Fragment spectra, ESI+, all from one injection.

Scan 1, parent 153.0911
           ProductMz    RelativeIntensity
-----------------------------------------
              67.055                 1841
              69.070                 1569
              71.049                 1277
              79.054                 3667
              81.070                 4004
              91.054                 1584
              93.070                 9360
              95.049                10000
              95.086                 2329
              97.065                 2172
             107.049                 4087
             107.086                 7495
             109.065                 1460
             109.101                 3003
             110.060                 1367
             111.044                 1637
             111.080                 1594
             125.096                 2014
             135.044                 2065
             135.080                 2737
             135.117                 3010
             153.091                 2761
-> Ion formula C9H13O2+; adduct and structure open. (p = 1.00). It comes off at 2.3 min.
Peaks:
  153.091 C9H13O2+ precursor
  135.080 C9H11O+ loss of H2O
  125.096 C8H13O+ loss of CO
  111.080 C7H11O+ loss of C2H2O
  111.044 C6H7O2+ loss of C3H6
  109.101 C8H13+ loss of CO2
  109.065 C7H9O+ loss of C2H4O
  107.086 C8H11+ loss of CH2O2
  107.049 C7H7O+ loss of C2H6O
  97.065 C6H9O+ loss of C3H4O
  95.086 C7H11+ loss of C2H2O2
  95.049 C6H7O+ loss of C3H6O
  93.070 C7H9+ loss of C2H4O2
  91.054 C7H7+ loss of C2H6O2
  81.070 C6H9+ loss of C3H4O2
  79.054 C6H7+ loss of C3H6O2
  71.049 C4H7O+ loss of C5H6O
  69.070 C5H9+ loss of C4H4O2
  67.055 C5H7+ loss of C4H6O2

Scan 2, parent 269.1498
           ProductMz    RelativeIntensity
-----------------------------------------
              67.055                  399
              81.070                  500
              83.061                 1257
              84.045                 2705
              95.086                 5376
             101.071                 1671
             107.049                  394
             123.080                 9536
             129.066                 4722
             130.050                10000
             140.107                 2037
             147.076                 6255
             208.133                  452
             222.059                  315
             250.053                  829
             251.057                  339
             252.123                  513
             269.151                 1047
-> Ion C13H21N2O4+, likely [M+H]+ of C13H20N2O4; structure open. Likely class: Carboxylic acids and derivatives. (p = 0.75). It comes off at 2.3 min.
Peaks:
  269.151 C13H21N2O4+ precursor
  252.123 C13H18NO4+ loss of NH3
  208.133 C12H18NO2+ loss of CH3NO2
  147.076 C5H11N2O3+ loss of C8H10O
  140.107 C8H14NO+ loss of C5H7NO3
  130.050 C5H8NO3+ loss of C8H13NO
  129.066 C5H9N2O2+ loss of C8H12O2
  123.080 C8H11O+ loss of C5H10N2O3
  101.071 C4H9N2O+ loss of C9H12O3
  95.086 C7H11+ loss of C6H10N2O4
  84.045 C4H6NO+ loss of C9H15NO3
  83.061 C4H7N2+ loss of C9H14O4
  81.070 C6H9+ loss of C7H12N2O4

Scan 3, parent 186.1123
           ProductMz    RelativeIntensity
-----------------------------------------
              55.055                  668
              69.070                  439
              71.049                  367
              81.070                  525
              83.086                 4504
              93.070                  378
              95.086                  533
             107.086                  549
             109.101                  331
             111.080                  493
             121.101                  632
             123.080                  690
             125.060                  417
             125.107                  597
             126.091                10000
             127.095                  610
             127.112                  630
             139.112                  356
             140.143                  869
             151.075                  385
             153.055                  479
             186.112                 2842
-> Ion formula C9H16NO3+; adduct and structure open. (p = 0.99). It comes off at 2.3 min.
Peaks:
  186.112 C9H16NO3+ precursor
  127.112 C8H15O+ loss of CHNO2
  126.091 C7H12NO+ loss of C2H4O2
  125.060 C7H9O2+ loss of C2H7NO
  123.080 C8H11O+ loss of CH5NO2
  111.080 C7H11O+ loss of C2H5NO2
  107.086 C8H11+ loss of CH5NO3
  95.086 C7H11+ loss of C2H5NO3
  83.086 C6H11+ loss of C3H5NO3
  81.070 C6H9+ loss of C3H7NO3
  69.070 C5H9+ loss of C4H7NO3
  55.055 C4H7+ loss of C5H9NO3

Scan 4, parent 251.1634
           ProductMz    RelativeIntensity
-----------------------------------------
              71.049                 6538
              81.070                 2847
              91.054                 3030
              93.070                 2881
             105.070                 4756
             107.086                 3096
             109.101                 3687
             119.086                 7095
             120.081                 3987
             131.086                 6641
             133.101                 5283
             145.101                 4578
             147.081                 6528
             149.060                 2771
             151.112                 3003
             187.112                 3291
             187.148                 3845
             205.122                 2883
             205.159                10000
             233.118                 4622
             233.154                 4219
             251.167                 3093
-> The ion is best explained as C15H23O3+. It comes off at 2.3 min.
Peaks:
  251.167 C15H23O3+ precursor
  233.154 C15H21O2+ loss of H2O
  205.159 C14H21O+ loss of CH2O2
  205.122 C13H17O2+ loss of C2H6O
  187.148 C14H19+ loss of CH2O2 + H2O
  187.112 C13H15O+ loss of C2H8O2
  151.112 C10H15O+ loss of C5H8O2
  149.060 C9H9O2+ loss of C6H14O
  147.081 C10H11O+ loss of C5H12O2
  145.101 C11H13+ loss of C4H10O3
  133.101 C10H13+ loss of C5H10O3
  131.086 C10H11+ loss of C5H12O3
  119.086 C9H11+ loss of C6H12O3
  109.101 C8H13+ loss of C7H10O3
  107.086 C8H11+ loss of C7H12O3
  105.070 C8H9+ loss of C7H14O3
  93.070 C7H9+ loss of C8H14O3
  91.054 C7H7+ loss of C8H16O3
  81.070 C6H9+ loss of C9H14O3
  71.049 C4H7O+ loss of C11H16O2

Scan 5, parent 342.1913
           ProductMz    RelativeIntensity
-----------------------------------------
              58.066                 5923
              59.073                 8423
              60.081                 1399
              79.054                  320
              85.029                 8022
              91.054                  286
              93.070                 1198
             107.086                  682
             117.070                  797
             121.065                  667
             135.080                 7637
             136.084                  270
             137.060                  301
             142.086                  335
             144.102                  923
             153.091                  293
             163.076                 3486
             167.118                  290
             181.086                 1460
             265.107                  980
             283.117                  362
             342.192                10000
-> [M+H]+ of CAR 10:3;O2, C17H27NO6 (rule-based lipid annotation). It comes off at 2.3 min.
Peaks:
  342.192 C17H28NO6+ precursor
  283.117 C14H19O6+ loss of C3H9N
  265.107 C14H17O5+ loss of C3H11NO
  181.086 C10H13O3+ loss of C7H15NO3
  163.076 C10H11O2+ loss of C7H17NO4
  144.102 C7H14NO2+ loss of C10H14O4
  135.080 C9H11O+
  121.065 C8H9O+
  117.070 C9H9+
  107.086 C8H11+
  93.070 C7H9+
  85.029 C4H5O2+
  60.081 C3H10N+
  58.066 C3H8N+

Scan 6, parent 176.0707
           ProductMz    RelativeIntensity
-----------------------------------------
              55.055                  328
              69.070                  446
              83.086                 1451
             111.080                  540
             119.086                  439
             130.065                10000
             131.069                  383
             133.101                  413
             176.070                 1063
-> Ion C10H10NO2+, likely [M+H]+ of C10H9NO2; structure open. Likely class: Indoles and derivatives. (p = 0.95). It comes off at 2.3 min.
Peaks:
  176.070 C10H10NO2+ precursor
  130.065 C9H8N+ loss of CH2O2
Candidates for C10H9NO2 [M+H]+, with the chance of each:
  Indole-3-acetic acid, O=C(O)Cc1c[nH]c2ccccc12 (0.37)
  other (0.63)

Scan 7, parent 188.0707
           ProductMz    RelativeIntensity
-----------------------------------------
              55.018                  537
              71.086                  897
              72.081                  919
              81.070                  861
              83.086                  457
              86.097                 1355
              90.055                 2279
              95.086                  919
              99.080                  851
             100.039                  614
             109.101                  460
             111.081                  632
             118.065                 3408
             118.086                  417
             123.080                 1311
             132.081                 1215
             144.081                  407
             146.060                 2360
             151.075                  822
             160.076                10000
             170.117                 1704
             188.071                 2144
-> Ion formula C11H10NO2+; adduct and structure open. (p = 0.98). It comes off at 2.3 min.
Peaks:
  188.071 C11H10NO2+ precursor
  160.076 C10H10NO+ loss of CO
  146.060 C9H8NO+ loss of C2H2O
  144.081 C10H10N+ loss of CO2
  132.081 C9H10N+ loss of C2O2
  118.065 C8H8N+ loss of C3H2O2
  100.039 C4H6NO2+ loss of C7H4
  55.018 C3H3O+ loss of C8H7NO

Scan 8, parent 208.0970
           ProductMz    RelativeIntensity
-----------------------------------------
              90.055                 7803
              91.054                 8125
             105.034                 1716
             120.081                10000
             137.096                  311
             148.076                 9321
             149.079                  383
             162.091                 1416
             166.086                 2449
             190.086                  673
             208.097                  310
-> Ion C11H14NO3+, likely [M+H]+ of C11H13NO3; structure open. (p = 0.96). It comes off at 2.3 min.
Peaks:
  208.097 C11H14NO3+ precursor
  190.086 C11H12NO2+ loss of H2O
  166.086 C9H12NO2+ loss of C2H2O
  162.091 C10H12NO+ loss of CH2O2
  148.076 C9H10NO+ loss of C2H4O2
  120.081 C8H10N+ loss of C3H4O3
  105.034 C7H5O+ loss of C4H9NO2
  91.054 C7H7+ loss of C4H7NO3
  90.055 C3H8NO2+ loss of C8H6O
Candidates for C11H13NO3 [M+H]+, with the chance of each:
  phenylacetylalanine, CC(NC(=O)Cc1ccccc1)C(=O)O (0.20)
  other (0.80)

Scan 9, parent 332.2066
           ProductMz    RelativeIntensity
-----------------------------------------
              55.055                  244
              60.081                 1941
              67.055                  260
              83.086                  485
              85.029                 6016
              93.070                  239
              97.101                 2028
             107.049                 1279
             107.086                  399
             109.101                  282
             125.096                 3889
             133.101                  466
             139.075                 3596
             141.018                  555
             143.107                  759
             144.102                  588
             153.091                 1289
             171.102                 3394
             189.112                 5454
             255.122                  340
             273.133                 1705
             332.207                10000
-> acylcarnitine; CAR 9:1;O2; C16H29NO6; [M+H]+. It comes off at 2.3 min.
Peaks:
  332.207 C16H30NO6+ precursor
  273.133 C13H21O6+ loss of C3H9N
  255.122 C13H19O5+ loss of C3H11NO
  189.112 C9H17O4+ loss of C7H13NO2
  171.102 C9H15O3+ loss of C7H15NO3
  153.091 C9H13O2+ loss of C7H17NO4
  144.102 C7H14NO2+ loss of C9H16O4
  143.107 C8H15O2+ loss of C8H15NO4
  141.018 C6H5O4+ loss of C10H25NO2
  139.075 C8H11O2+ loss of C8H19NO4
  133.101 C10H13+ loss of C6H17NO6
  125.096 C8H13O+
  109.101 C8H13+
  107.086 C8H11+
  107.049 C7H7O+
  97.101 C7H13+
  85.029 C4H5O2+
  83.086 C6H11+
  67.055 C5H7+
  60.081 C3H10N+
  55.055 C4H7+

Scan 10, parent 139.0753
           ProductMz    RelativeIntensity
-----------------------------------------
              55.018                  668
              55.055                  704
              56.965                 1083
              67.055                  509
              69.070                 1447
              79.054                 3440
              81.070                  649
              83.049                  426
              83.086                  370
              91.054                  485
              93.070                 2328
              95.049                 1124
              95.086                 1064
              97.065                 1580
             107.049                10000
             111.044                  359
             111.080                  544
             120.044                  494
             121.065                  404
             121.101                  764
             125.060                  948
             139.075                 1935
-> Ion formula C8H11O2+; adduct and structure open. (p = 1.00) Co-elutes with scan 9, which gives this ion as a fragment: possibly formed in the source. It comes off at 2.3 min.
Peaks:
  139.075 C8H11O2+ precursor
  125.060 C7H9O2+ loss of CH2
  121.065 C8H9O+ loss of H2O
  111.080 C7H11O+ loss of CO
  107.049 C7H7O+ loss of CH4O
  97.065 C6H9O+ loss of C2H2O
  95.086 C7H11+ loss of CO2
  95.049 C6H7O+ loss of C2H4O
  93.070 C7H9+ loss of CH2O2
  91.054 C7H7+ loss of CH4O2
  83.049 C5H7O+ loss of C3H4O
  81.070 C6H9+ loss of C2H2O2
  79.054 C6H7+ loss of C2H4O2
  69.070 C5H9+ loss of C3H2O2
  67.055 C5H7+ loss of C3H4O2
  55.055 C4H7+ loss of C4H4O2
  55.018 C3H3O+ loss of C5H8O

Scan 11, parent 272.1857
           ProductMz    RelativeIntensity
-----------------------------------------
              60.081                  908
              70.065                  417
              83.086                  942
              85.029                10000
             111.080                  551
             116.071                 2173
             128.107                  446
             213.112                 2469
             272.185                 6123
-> Level 3: CAR 7:1 | C14H25NO4 | [M+H]+. Double-bond position and branching are not determined. It comes off at 2.3 min.
Peaks:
  272.185 C14H26NO4+ precursor
  213.112 C11H17O4+ loss of C3H9N
  128.107 C7H14NO+ loss of C7H12O3
  116.071 C5H10NO2+ loss of C9H16O2
  111.080 C7H11O+ loss of C7H15NO3
  85.029 C4H5O2+ loss of C10H21NO2
  83.086 C6H11+ loss of C8H15NO4
  70.065 C4H8N+
  60.081 C3H10N+

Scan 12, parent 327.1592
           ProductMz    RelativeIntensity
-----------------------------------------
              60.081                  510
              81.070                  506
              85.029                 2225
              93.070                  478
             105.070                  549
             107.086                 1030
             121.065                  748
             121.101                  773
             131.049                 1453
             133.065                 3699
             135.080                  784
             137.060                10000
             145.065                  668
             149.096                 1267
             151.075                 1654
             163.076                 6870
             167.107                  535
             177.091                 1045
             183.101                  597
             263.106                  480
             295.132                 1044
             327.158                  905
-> Ion formula C20H23O4+; adduct and structure open. (p = 1.00). It comes off at 2.3 min.
Peaks:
  327.158 C20H23O4+ precursor
  295.132 C19H19O3+ loss of CH4O
  263.106 C18H15O2+ loss of C2H8O2
  183.101 C10H15O3+ loss of C10H8O
  177.091 C11H13O2+ loss of C9H10O2
  167.107 C10H15O2+ loss of C10H8O2
  163.076 C10H11O2+ loss of C10H12O2
  151.075 C9H11O2+ loss of C11H12O2
  149.096 C10H13O+ loss of C10H10O3
  145.065 C10H9O+ loss of C10H14O3
  137.060 C8H9O2+ loss of C12H14O2
  135.080 C9H11O+ loss of C11H12O3
  133.065 C9H9O+ loss of C11H14O3
  131.049 C9H7O+ loss of C11H16O3
  121.101 C9H13+
  121.065 C8H9O+
  107.086 C8H11+
  105.070 C8H9+
  93.070 C7H9+
  85.029 C4H5O2+
  81.070 C6H9+

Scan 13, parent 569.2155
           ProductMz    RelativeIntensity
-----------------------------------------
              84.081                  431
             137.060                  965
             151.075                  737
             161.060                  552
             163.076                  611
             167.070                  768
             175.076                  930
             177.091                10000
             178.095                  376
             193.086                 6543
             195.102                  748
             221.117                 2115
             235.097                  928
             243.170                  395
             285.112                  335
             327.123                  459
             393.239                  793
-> Not annotated. It comes off at 2.4 min.

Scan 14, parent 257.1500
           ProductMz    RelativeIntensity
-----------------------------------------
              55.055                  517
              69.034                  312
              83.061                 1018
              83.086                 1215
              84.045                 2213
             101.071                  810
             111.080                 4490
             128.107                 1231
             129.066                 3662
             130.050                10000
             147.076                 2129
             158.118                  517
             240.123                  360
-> Ion C12H21N2O4+, likely [M+H]+ of C12H20N2O4; structure open. (p = 0.74). It comes off at 2.4 min.
Peaks:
  158.118 C8H16NO2+ loss of C4H5NO2
  147.076 C5H11N2O3+ loss of C7H10O
  130.050 C5H8NO3+ loss of C7H13NO
  129.066 C5H9N2O2+ loss of C7H12O2
  128.107 C7H14NO+ loss of C5H7NO3
  111.080 C7H11O+ loss of C5H10N2O3
  101.071 C4H9N2O+ loss of C8H12O3
  84.045 C4H6NO+ loss of C8H15NO3
  83.086 C6H11+ loss of C6H10N2O4
  83.061 C4H7N2+ loss of C8H14O4
  55.055 C4H7+
Candidates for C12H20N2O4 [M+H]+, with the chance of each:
  N(2)-[(2E)-3-methylhex-2-enoyl]-glutamine, CCCC(C)=CC(=O)NC(CCC(N)=O)C(=O)O (0.17)
  5-amino-2-(hept-2-enoylamino)-5-oxopentanoic acid, CCCCC=CC(=O)NC(CCC(N)=O)C(=O)O (in silico) (0.06)
  other (0.77)

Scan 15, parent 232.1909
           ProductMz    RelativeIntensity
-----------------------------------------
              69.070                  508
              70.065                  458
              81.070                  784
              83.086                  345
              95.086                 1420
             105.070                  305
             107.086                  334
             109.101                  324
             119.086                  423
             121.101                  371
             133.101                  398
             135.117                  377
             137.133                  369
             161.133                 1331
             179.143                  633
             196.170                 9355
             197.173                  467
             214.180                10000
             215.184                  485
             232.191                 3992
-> Ion C12H26NO3+, likely [M+H]+ of C12H25NO3; structure open. (p = 0.82). It comes off at 2.4 min.
Peaks:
  232.191 C12H26NO3+ precursor
  214.180 C12H24NO2+ loss of H2O
  196.170 C12H22NO+ loss of 2 H2O
  179.143 C12H19O+ loss of 2 H2O + NH3
  161.133 C12H17+ loss of H9NO3
  119.086 C9H11+ loss of C3H15NO3
  95.086 C7H11+ loss of C5H15NO3
  81.070 C6H9+ loss of C6H17NO3
  70.065 C4H8N+ loss of C8H18O3
  69.070 C5H9+ loss of C7H17NO3

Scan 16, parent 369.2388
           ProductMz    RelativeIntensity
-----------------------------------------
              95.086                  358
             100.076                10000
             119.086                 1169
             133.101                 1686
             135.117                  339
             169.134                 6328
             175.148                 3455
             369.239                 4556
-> Best ion formula, uncertain: C19H33N2O5+. (p = 0.90). It comes off at 2.4 min.
Peaks:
  369.239 C19H33N2O5+ precursor
  175.148 C13H19+ loss of C6H14N2O5
  169.134 C9H17N2O+
  133.101 C10H13+
  119.086 C9H11+
  100.076 C5H10NO+

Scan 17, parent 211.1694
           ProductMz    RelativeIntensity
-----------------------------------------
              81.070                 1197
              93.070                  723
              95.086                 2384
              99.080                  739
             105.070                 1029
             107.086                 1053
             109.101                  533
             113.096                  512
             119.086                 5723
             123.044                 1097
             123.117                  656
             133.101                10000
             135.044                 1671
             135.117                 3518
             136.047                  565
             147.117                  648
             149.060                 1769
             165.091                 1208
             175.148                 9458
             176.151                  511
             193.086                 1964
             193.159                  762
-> Ion C13H23O2+, likely [M+H]+ of C13H22O2; structure open. (p = 0.92). It comes off at 2.4 min.
Peaks:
  193.159 C13H21O+ loss of H2O
  175.148 C13H19+ loss of 2 H2O
  147.117 C11H15+ loss of C2H8O2
  135.117 C10H15+ loss of C3H8O2
  133.101 C10H13+ loss of C3H10O2
  123.117 C9H15+ loss of C4H8O2
  113.096 C7H13O+ loss of C6H10O
  109.101 C8H13+ loss of C5H10O2
  107.086 C8H11+ loss of C5H12O2
  105.070 C8H9+ loss of C5H14O2
  99.080 C6H11O+ loss of C7H12O
  95.086 C7H11+ loss of C6H12O2
  93.070 C7H9+ loss of C6H14O2
  81.070 C6H9+ loss of C7H14O2

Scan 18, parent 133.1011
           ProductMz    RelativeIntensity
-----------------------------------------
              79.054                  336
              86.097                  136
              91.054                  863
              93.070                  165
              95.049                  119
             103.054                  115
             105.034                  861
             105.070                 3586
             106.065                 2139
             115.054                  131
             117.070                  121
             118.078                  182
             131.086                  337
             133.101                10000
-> Ion formula C10H13+; adduct and structure open. (p = 1.00). It comes off at 2.4 min.
Peaks:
  133.101 C10H13+ precursor
  105.070 C8H9+ loss of C2H4
  93.070 C7H9+ loss of C3H4
  91.054 C7H7+ loss of C3H6
  79.054 C6H7+ loss of C4H6

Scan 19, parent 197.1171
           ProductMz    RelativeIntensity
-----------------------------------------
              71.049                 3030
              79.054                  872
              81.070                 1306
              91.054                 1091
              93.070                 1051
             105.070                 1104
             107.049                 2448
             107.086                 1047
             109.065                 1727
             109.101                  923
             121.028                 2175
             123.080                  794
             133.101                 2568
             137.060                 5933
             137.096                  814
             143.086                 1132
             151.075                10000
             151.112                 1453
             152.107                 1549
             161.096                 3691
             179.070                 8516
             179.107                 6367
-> Ion C11H17O3+, likely [M+H]+ of C11H16O3; structure open. (p = 0.91). It comes off at 2.4 min.
Peaks:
  179.107 C11H15O2+ loss of H2O
  161.096 C11H13O+ loss of 2 H2O
  151.112 C10H15O+ loss of CH2O2
  151.075 C9H11O2+ loss of C2H6O
  143.086 C11H11+ loss of 3 H2O
  137.096 C9H13O+ loss of C2H4O2
  137.060 C8H9O2+ loss of C3H8O
  133.101 C10H13+ loss of CH2O2 + H2O
  123.080 C8H11O+ loss of C3H6O2
  109.101 C8H13+ loss of C3H4O3
  109.065 C7H9O+ loss of C4H8O2
  107.086 C8H11+ loss of C3H6O3
  107.049 C7H7O+ loss of C4H10O2
  105.070 C8H9+ loss of C3H8O3
  93.070 C7H9+ loss of C4H8O3
  91.054 C7H7+ loss of C4H10O3
  81.070 C6H9+ loss of C5H8O3
  79.054 C6H7+ loss of C5H10O3
  71.049 C4H7O+ loss of C7H10O2
Candidates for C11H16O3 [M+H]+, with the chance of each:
  Loliolide, CC1(C)CC(O)CC2(C)OC(=O)C=C12 (0.18)
  Aspergone C, CCCC1=CC(=CCC(C)O)OC1=O (0.03)
  other (0.79)

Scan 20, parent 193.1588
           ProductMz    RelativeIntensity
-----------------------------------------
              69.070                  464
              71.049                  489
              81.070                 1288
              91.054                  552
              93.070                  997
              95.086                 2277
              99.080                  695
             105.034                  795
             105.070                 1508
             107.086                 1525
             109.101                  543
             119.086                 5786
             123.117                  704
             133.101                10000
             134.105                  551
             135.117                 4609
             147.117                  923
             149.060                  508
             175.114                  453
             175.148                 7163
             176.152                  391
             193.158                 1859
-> Ion formula C13H21O+; adduct and structure open. (p = 1.00). It comes off at 2.4 min.
Peaks:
  193.158 C13H21O+ precursor
  175.148 C13H19+ loss of H2O
  147.117 C11H15+ loss of C2H6O
  135.117 C10H15+ loss of C3H6O
  133.101 C10H13+ loss of C3H8O
  123.117 C9H15+ loss of C4H6O
  119.086 C9H11+ loss of C4H10O
  109.101 C8H13+ loss of C5H8O
  107.086 C8H11+ loss of C5H10O
  105.070 C8H9+ loss of C5H12O
  99.080 C6H11O+ loss of C7H10
  95.086 C7H11+ loss of C6H10O
  93.070 C7H9+ loss of C6H12O
  91.054 C7H7+ loss of C6H14O
  81.070 C6H9+ loss of C7H12O
  71.049 C4H7O+ loss of C9H14
  69.070 C5H9+ loss of C8H12O

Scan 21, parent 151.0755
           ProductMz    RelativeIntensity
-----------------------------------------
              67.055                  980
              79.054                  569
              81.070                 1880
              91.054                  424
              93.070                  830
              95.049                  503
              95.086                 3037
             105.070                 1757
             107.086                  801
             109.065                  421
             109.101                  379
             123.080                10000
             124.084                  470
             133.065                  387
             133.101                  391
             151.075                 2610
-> Ion formula C9H11O2+; adduct and structure open. (p = 1.00). It comes off at 2.4 min.
Peaks:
  151.075 C9H11O2+ precursor
  123.080 C8H11O+ loss of CO
  109.065 C7H9O+ loss of C2H2O
  107.086 C8H11+ loss of CO2
  105.070 C8H9+ loss of CH2O2
  95.086 C7H11+ loss of C2O2
  95.049 C6H7O+ loss of C3H4O
  93.070 C7H9+ loss of C2H2O2
  91.054 C7H7+ loss of C2H4O2
  81.070 C6H9+ loss of C3H2O2
  79.054 C6H7+ loss of C3H4O2
  67.055 C5H7+ loss of C4H4O2

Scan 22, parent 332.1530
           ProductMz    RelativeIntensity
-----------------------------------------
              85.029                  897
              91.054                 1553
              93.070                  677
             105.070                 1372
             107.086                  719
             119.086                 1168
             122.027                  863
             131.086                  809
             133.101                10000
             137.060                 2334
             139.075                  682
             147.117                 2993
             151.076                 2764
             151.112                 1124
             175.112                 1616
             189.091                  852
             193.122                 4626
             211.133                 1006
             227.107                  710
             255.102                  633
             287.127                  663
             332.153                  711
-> Ion formula C15H26NO5S+; adduct and structure open. (p = 0.99). It comes off at 2.5 min.
Peaks:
  332.153 C15H26NO5S+ precursor
  227.107 C15H15O2+ loss of H11NO3S
  211.133 C12H19O3+ loss of C3H7NO2S
  193.122 C12H17O2+ loss of C3H9NO3S
  189.091 C12H13O2+ loss of C3H13NO3S
  175.112 C12H15O+ loss of C3H11NO4S
  151.112 C10H15O+ loss of C5H11NO4S
  151.076 C9H11O2+ loss of C6H15NO3S
  147.117 C11H15+ loss of C4H11NO5S
  139.075 C8H11O2+ loss of C7H15NO3S
  137.060 C8H9O2+ loss of C7H17NO3S
  133.101 C10H13+ loss of C5H13NO5S
  131.086 C10H11+
  122.027 C3H8NO2S+
  119.086 C9H11+
  107.086 C8H11+
  105.070 C8H9+
  93.070 C7H9+
  91.054 C7H7+
  85.029 C4H5O2+

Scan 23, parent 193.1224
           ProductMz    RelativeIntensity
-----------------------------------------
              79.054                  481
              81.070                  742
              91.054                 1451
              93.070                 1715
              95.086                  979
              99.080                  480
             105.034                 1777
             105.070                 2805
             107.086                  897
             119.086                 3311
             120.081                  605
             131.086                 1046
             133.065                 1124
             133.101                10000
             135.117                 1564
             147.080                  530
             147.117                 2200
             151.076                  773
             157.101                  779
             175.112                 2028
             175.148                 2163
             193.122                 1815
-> Ion formula C12H17O2+; adduct and structure open. (p = 1.00) Possibly an in-source product of scan 22. It comes off at 2.5 min.
Peaks:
  193.122 C12H17O2+ precursor
  175.112 C12H15O+ loss of H2O
  157.101 C12H13+ loss of 2 H2O
  151.076 C9H11O2+ loss of C3H6
  147.117 C11H15+ loss of CH2O2
  147.080 C10H11O+ loss of C2H6O
  135.117 C10H15+ loss of C2H2O2
  133.101 C10H13+ loss of C2H4O2
  133.065 C9H9O+ loss of C3H8O
  131.086 C10H11+ loss of C2H6O2
  119.086 C9H11+ loss of C3H6O2
  107.086 C8H11+ loss of C4H6O2
  105.070 C8H9+ loss of C4H8O2
  105.034 C7H5O+ loss of C5H12O
  99.080 C6H11O+ loss of C6H6O
  95.086 C7H11+ loss of C5H6O2
  93.070 C7H9+ loss of C5H8O2
  91.054 C7H7+ loss of C5H10O2
  81.070 C6H9+ loss of C6H8O2
  79.054 C6H7+ loss of C6H10O2

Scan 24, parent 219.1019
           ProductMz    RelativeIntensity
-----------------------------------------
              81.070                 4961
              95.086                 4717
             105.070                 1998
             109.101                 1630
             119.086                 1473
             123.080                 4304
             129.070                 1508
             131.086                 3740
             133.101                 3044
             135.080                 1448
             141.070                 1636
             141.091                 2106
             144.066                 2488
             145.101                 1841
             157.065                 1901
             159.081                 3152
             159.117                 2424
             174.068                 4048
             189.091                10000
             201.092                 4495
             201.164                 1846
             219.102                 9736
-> Ion formula C13H15O3+; adduct and structure open. (p = 1.00). It comes off at 2.5 min.
Peaks:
  219.102 C13H15O3+ precursor
  201.092 C13H13O2+ loss of H2O
  189.091 C12H13O2+ loss of CH2O
  174.068 C11H10O2+•
  159.081 C11H11O+ loss of C2H4O2
  157.065 C11H9O+ loss of C2H6O2
  145.101 C11H13+ loss of C2H2O3
  141.070 C11H9+ loss of C2H6O3
  135.080 C9H11O+ loss of C4H4O2
  133.101 C10H13+ loss of C3H2O3
  131.086 C10H11+ loss of C3H4O3
  129.070 C10H9+ loss of C3H6O3
  123.080 C8H11O+ loss of C5H4O2
  119.086 C9H11+ loss of C4H4O3
  105.070 C8H9+ loss of C5H6O3
  95.086 C7H11+ loss of C6H4O3
  81.070 C6H9+ loss of C7H6O3

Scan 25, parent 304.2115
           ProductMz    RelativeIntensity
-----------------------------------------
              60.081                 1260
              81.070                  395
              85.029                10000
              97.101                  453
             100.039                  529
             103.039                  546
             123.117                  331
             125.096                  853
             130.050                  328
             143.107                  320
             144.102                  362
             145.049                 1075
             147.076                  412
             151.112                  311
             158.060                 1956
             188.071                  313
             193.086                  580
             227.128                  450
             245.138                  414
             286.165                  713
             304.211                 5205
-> Level 3: CAR 8:0;O | C15H29NO5 | [M+H]+. It comes off at 2.5 min.
Peaks:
  304.211 C15H30NO5+ precursor
  245.138 C12H21O5+ loss of C3H9N
  227.128 C12H19O4+ loss of C3H11NO
  145.049 C6H9O4+ loss of C9H21NO
  125.096 C8H13O+ loss of C7H17NO4
  103.039 C4H7O3+
  100.039 C4H6NO2+
  97.101 C7H13+
  85.029 C4H5O2+
  60.081 C3H10N+

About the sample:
Source: Homo sapiens
MS platform: Q Exactive
Study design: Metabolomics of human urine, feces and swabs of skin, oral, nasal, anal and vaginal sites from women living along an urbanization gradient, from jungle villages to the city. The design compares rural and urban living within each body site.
Run details: method: C18 positive ESI, Q Exactive; material: urine; clinical group: healthy; extract: methanol
Data set: Amerindians UrbanizationGradient
